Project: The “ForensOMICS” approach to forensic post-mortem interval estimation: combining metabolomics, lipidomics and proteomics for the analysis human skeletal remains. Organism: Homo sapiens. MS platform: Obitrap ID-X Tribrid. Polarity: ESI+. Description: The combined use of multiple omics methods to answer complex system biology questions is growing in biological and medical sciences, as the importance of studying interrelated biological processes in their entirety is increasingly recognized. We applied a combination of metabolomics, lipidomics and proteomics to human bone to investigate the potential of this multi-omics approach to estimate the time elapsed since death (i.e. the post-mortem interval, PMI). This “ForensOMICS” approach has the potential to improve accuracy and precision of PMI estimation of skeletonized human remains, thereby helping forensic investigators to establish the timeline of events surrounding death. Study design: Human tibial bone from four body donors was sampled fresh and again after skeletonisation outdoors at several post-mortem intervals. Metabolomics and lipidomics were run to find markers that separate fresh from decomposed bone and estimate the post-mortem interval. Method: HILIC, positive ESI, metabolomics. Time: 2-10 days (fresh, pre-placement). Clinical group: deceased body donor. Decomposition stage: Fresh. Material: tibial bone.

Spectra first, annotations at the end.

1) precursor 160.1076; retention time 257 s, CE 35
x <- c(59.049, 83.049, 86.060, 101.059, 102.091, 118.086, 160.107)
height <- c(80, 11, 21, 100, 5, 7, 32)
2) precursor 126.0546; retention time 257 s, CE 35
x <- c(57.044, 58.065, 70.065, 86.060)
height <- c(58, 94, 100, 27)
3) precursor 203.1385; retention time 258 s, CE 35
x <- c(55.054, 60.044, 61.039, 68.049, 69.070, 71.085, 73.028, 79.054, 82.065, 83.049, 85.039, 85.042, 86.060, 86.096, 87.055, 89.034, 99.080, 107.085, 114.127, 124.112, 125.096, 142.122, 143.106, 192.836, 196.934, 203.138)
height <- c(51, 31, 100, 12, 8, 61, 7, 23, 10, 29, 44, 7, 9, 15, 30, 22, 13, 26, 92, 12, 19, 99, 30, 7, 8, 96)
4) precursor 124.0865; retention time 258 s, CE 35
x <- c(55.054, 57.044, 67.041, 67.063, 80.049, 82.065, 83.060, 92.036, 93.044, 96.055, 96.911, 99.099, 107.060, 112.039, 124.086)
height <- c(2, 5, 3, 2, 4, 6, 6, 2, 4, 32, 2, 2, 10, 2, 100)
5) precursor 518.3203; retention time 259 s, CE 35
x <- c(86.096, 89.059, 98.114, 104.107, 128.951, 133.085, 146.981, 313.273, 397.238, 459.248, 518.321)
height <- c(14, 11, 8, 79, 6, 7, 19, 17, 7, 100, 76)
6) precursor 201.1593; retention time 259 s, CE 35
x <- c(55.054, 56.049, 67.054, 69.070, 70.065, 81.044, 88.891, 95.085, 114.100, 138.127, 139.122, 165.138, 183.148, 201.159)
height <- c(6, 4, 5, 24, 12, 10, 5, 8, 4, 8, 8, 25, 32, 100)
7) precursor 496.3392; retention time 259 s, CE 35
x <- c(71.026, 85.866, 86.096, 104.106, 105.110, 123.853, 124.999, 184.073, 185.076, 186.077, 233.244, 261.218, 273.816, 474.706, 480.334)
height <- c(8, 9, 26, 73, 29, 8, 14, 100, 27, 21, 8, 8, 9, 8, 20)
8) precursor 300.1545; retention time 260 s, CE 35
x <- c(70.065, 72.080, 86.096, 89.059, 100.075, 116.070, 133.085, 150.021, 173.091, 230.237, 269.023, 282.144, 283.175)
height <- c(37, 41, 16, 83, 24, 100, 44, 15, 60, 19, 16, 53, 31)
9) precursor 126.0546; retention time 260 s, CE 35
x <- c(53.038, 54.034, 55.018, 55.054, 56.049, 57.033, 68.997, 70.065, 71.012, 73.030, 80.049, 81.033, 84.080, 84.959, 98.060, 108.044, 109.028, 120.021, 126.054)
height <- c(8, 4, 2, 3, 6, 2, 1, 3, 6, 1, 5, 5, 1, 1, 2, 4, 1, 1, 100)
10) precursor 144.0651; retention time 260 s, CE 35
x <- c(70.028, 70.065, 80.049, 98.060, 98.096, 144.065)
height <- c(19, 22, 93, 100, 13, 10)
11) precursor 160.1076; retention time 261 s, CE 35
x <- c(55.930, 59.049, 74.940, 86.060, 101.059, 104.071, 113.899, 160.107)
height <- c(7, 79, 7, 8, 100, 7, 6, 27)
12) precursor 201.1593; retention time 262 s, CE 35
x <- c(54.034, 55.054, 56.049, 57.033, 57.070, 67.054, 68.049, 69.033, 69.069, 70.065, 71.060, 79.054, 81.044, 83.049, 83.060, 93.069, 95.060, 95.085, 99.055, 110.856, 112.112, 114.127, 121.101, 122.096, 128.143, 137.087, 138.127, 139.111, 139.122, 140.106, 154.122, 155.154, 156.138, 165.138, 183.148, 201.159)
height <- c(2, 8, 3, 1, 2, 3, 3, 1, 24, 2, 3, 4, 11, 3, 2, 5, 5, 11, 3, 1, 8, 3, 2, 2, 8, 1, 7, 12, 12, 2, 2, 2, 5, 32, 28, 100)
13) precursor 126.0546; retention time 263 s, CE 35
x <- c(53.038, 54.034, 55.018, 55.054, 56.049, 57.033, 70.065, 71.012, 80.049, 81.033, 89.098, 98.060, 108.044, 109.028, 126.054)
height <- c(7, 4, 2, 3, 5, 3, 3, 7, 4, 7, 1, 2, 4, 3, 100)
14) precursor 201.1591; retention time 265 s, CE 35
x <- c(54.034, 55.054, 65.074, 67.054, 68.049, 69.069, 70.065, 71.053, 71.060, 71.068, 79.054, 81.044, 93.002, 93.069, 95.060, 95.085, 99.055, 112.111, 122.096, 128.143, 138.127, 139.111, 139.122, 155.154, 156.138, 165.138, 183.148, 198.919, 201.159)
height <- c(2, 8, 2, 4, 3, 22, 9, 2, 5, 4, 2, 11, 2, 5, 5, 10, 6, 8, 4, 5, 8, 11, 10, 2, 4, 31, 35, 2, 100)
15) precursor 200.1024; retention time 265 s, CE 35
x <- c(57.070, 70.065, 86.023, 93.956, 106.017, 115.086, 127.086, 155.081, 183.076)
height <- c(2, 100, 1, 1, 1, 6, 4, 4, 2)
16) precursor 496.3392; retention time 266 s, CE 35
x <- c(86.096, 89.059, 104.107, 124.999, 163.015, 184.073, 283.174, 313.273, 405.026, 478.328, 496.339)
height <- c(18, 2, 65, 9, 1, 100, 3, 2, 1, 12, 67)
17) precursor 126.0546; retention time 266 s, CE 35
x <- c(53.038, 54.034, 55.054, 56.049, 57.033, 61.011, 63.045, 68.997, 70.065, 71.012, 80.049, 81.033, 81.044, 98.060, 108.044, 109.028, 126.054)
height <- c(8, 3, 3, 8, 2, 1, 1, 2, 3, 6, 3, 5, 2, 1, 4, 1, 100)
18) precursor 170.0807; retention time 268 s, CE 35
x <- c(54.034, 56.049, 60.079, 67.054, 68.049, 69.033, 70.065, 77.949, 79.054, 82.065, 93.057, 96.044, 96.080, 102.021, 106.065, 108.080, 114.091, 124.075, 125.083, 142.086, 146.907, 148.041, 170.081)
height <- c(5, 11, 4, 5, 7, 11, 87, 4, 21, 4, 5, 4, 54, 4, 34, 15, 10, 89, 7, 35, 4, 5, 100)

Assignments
1 (160.1076): Ion C6H14N3O2+, likely [M+H]+ of C6H13N3O2; structure open. Class: Carboxylic acids and derivatives.
Possible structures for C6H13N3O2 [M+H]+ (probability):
  Guanidinobutyric acid methyl ester, COC(=O)CCCNC(=N)N 0.49
  not listed 0.51
Peak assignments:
  m/z 59.049 C3H7O+
  m/z 83.049 C5H7O+
  m/z 86.060 C4H8NO+
  m/z 101.059 C5H9O2+
  m/z 102.091 C5H12NO+
  m/z 118.086 C5H12NO2+
  m/z 160.107 C6H14N3O2+ (precursor)
2 (126.0546): Composition C6H8NO2+; not identified further.
Peak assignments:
  m/z 70.065 C4H8N+
3 (203.1385): Composition C9H19N2O3+; not identified further.
Peak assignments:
  m/z 55.054 C4H7+
  m/z 60.044 C2H6NO+
  m/z 68.049 C4H6N+
  m/z 69.070 C5H9+
  m/z 71.085 C5H11+
  m/z 73.028 C3H5O2+
  m/z 79.054 C6H7+
  m/z 82.065 C5H8N+
  m/z 83.049 C5H7O+
  m/z 85.039 C3H5N2O+
  m/z 86.060 C4H8NO+
  m/z 86.096 C5H12N+
  m/z 87.055 C3H7N2O+
  m/z 89.034 C2H5N2O2+
  m/z 99.080 C6H11O+
  m/z 107.085 C8H11+
  m/z 114.127 C7H16N+
  m/z 124.112 C8H14N+
  m/z 125.096 C8H13O+
  m/z 142.122 C8H16NO+
  m/z 143.106 C8H15O2+
  m/z 203.138 C9H19N2O3+ (precursor)
4 (124.0865): Composition C6H10N3+; not identified further. Estimated probability 1.00.
Peak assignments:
  m/z 55.054 C4H7+
  m/z 57.044 C2H5N2+
  m/z 80.049 C5H6N+
  m/z 82.065 C5H8N+
  m/z 83.060 C4H7N2+
  m/z 93.044 C5H5N2+
  m/z 96.055 C4H6N3+
  m/z 107.060 C6H7N2+
  m/z 124.086 C6H10N3+ (precursor)
5 (518.3203): LPC 16:0, C24H50NO7P, [M+Na]+ (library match). The spectrum gives chain length, not branching or attachment site. Class: lysophosphatidylcholine.
Peak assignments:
  m/z 86.096 C5H12N+
  m/z 104.107 C5H14NO+
  m/z 146.981 C2H5NaO4P+
  m/z 313.273 C19H37O3+
  m/z 518.321 C24H50NNaO7P+ (precursor)
6 (201.1593): Composition C10H21N2O2+; not identified further.
Peak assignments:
  m/z 55.054 C4H7+
  m/z 56.049 C3H6N+
  m/z 67.054 C5H7+
  m/z 69.070 C5H9+
  m/z 70.065 C4H8N+
  m/z 81.044 C4H5N2+
  m/z 95.085 C7H11+
  m/z 138.127 C9H16N+
  m/z 139.122 C8H15N2+
  m/z 165.138 C10H17N2+
  m/z 183.148 C10H19N2O+
  m/z 201.159 C10H21N2O2+ (precursor)
7 (496.3392): Level 3: LPC 16:0 | C24H50NO7P | [M+H]+.
Peak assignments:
  m/z 86.096 C5H12N+
  m/z 104.106 C5H14NO+
  m/z 124.999 C2H6O4P+
  m/z 184.073 C5H15NO4P+
8 (300.1545): Ion C13H22N3O5+, likely [M+H]+ of C13H21N3O5; structure open. Class: Carboxylic acids and derivatives. Estimated probability 0.97.
Possible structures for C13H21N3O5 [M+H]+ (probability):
  CC(C)C(NC=O)C(=O)NCC(=O)N1CCCC1C(=O)O (in silico) 0.17
  not listed 0.83
Peak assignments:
  m/z 70.065 C4H8N+
  m/z 72.080 C4H10N+
  m/z 86.096 C5H12N+
  m/z 89.059 C4H9O2+
  m/z 100.075 C5H10NO+
  m/z 116.070 C5H10NO2+
  m/z 133.085 C6H13O3+
  m/z 173.091 C7H13N2O3+
  m/z 282.144 C13H20N3O4+
9 (126.0546): Composition C6H8NO2+; not identified further.
Peak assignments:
  m/z 53.038 C4H5+
  m/z 54.034 C3H4N+
  m/z 55.018 C3H3O+
  m/z 55.054 C4H7+
  m/z 56.049 C3H6N+
  m/z 57.033 C3H5O+
  m/z 68.997 C3HO2+
  m/z 70.065 C4H8N+
  m/z 71.012 C3H3O2+
  m/z 80.049 C5H6N+
  m/z 81.033 C5H5O+
  m/z 98.060 C5H8NO+
  m/z 108.044 C6H6NO+
  m/z 109.028 C6H5O2+
  m/z 126.054 C6H8NO2+ (precursor)
10 (144.0651): Ion C6H10NO3+, likely [M+H]+ of C6H9NO3; structure open. Estimated probability 0.85.
Possible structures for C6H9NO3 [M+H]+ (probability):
  3-hydroxy-1,2,3,6-tetrahydropyridine-2-carboxylic acid, O=C(O)C1NCC=CC1O 0.28
  O=C(O)C1C=CC(O)CN1 (in silico) 0.04
  7-oxa-3-azabicyclo[4.1.0]heptane-4-carboxylic acid, O=C(O)C1CC2OC2CN1 (in silico) 0.03
  not listed 0.65
Peak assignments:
  m/z 70.028 C3H4NO+
  m/z 70.065 C4H8N+
  m/z 80.049 C5H6N+
  m/z 98.060 C5H8NO+
  m/z 144.065 C6H10NO3+ (precursor)
11 (160.1076): Ion C6H14N3O2+, likely [M+H]+ of C6H13N3O2; structure open. Class: Carboxylic acids and derivatives.
Possible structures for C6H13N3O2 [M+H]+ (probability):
  Guanidinobutyric acid methyl ester, COC(=O)CCCNC(=N)N 0.49
  not listed 0.51
Peak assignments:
  m/z 59.049 C3H7O+
  m/z 86.060 C4H8NO+
  m/z 101.059 C5H9O2+
  m/z 104.071 C4H10NO2+
  m/z 160.107 C6H14N3O2+ (precursor)
12 (201.1593): Ion C10H21N2O2+, likely [M+H]+ of C10H20N2O2; structure open.
Peak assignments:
  m/z 54.034 C3H4N+
  m/z 55.054 C4H7+
  m/z 56.049 C3H6N+
  m/z 57.033 C3H5O+
  m/z 57.070 C4H9+
  m/z 67.054 C5H7+
  m/z 68.049 C4H6N+
  m/z 69.033 C4H5O+
  m/z 69.069 C5H9+
  m/z 70.065 C4H8N+
  m/z 71.060 C3H7N2+
  m/z 79.054 C6H7+
  m/z 81.044 C4H5N2+
  m/z 83.060 C4H7N2+
  m/z 93.069 C7H9+
  m/z 95.060 C5H7N2+
  m/z 95.085 C7H11+
  m/z 99.055 C4H7N2O+
  m/z 112.112 C7H14N+
  m/z 114.127 C7H16N+
  m/z 121.101 C9H13+
  m/z 122.096 C8H12N+
  m/z 128.143 C8H18N+
  m/z 138.127 C9H16N+
  m/z 139.111 C9H15O+
  m/z 139.122 C8H15N2+
  m/z 140.106 C8H14NO+
  m/z 154.122 C9H16NO+
  m/z 155.154 C9H19N2+
  m/z 156.138 C9H18NO+
  m/z 165.138 C10H17N2+
  m/z 183.148 C10H19N2O+
  m/z 201.159 C10H21N2O2+ (precursor)
13 (126.0546): Composition C6H8NO2+; not identified further.
Peak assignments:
  m/z 53.038 C4H5+
  m/z 54.034 C3H4N+
  m/z 55.018 C3H3O+
  m/z 55.054 C4H7+
  m/z 56.049 C3H6N+
  m/z 57.033 C3H5O+
  m/z 70.065 C4H8N+
  m/z 71.012 C3H3O2+
  m/z 80.049 C5H6N+
  m/z 81.033 C5H5O+
  m/z 98.060 C5H8NO+
  m/z 108.044 C6H6NO+
  m/z 109.028 C6H5O2+
  m/z 126.054 C6H8NO2+ (precursor)
14 (201.1591): Ion C10H21N2O2+, likely [M+H]+ of C10H20N2O2; structure open. Estimated probability 0.70.
Peak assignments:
  m/z 54.034 C3H4N+
  m/z 55.054 C4H7+
  m/z 67.054 C5H7+
  m/z 68.049 C4H6N+
  m/z 69.069 C5H9+
  m/z 70.065 C4H8N+
  m/z 71.060 C3H7N2+
  m/z 79.054 C6H7+
  m/z 81.044 C4H5N2+
  m/z 93.069 C7H9+
  m/z 95.060 C5H7N2+
  m/z 95.085 C7H11+
  m/z 99.055 C4H7N2O+
  m/z 112.111 C7H14N+
  m/z 122.096 C8H12N+
  m/z 128.143 C8H18N+
  m/z 138.127 C9H16N+
  m/z 139.111 C9H15O+
  m/z 139.122 C8H15N2+
  m/z 155.154 C9H19N2+
  m/z 156.138 C9H18NO+
  m/z 165.138 C10H17N2+
  m/z 183.148 C10H19N2O+
  m/z 201.159 C10H21N2O2+ (precursor)
15 (200.1024): Ion C8H14N3O3+, likely [M+H]+ of C8H13N3O3; structure open.
Possible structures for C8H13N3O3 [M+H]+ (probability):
  1-(2-formamidoacetyl)pyrrolidine-2-carboxamide, NC(=O)C1CCCN1C(=O)CNC=O 0.42
  not listed 0.58
Peak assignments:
  m/z 70.065 C4H8N+
  m/z 115.086 C5H11N2O+
  m/z 127.086 C6H11N2O+
  m/z 155.081 C7H11N2O2+
16 (496.3392): lysophosphatidylcholine; LPC 16:0; C24H50NO7P; [M+H]+.
Peak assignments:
  m/z 86.096 C5H12N+
  m/z 104.107 C5H14NO+
  m/z 124.999 C2H6O4P+
  m/z 184.073 C5H15NO4P+
  m/z 478.328 C24H49NO6P+
  m/z 496.339 C24H51NO7P+ (precursor)
17 (126.0546): Composition C6H8NO2+; not identified further.
Peak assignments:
  m/z 53.038 C4H5+
  m/z 54.034 C3H4N+
  m/z 55.054 C4H7+
  m/z 56.049 C3H6N+
  m/z 57.033 C3H5O+
  m/z 68.997 C3HO2+
  m/z 70.065 C4H8N+
  m/z 71.012 C3H3O2+
  m/z 80.049 C5H6N+
  m/z 81.033 C5H5O+
  m/z 98.060 C5H8NO+
  m/z 108.044 C6H6NO+
  m/z 109.028 C6H5O2+
  m/z 126.054 C6H8NO2+ (precursor)
18 (170.0807): Composition C8H12NO3+; not identified further.
Possible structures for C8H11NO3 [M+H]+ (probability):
  CC1OC(=O)C2CCCN2C1=O 0.13
  not listed 0.87
Peak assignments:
  m/z 54.034 C3H4N+
  m/z 56.049 C3H6N+
  m/z 67.054 C5H7+
  m/z 68.049 C4H6N+
  m/z 69.033 C4H5O+
  m/z 70.065 C4H8N+
  m/z 79.054 C6H7+
  m/z 82.065 C5H8N+
  m/z 96.044 C5H6NO+
  m/z 96.080 C6H10N+
  m/z 106.065 C7H8N+
  m/z 108.080 C7H10N+
  m/z 114.091 C6H12NO+
  m/z 124.075 C7H10NO+
  m/z 142.086 C7H12NO2+
  m/z 170.081 C8H12NO3+ (precursor)
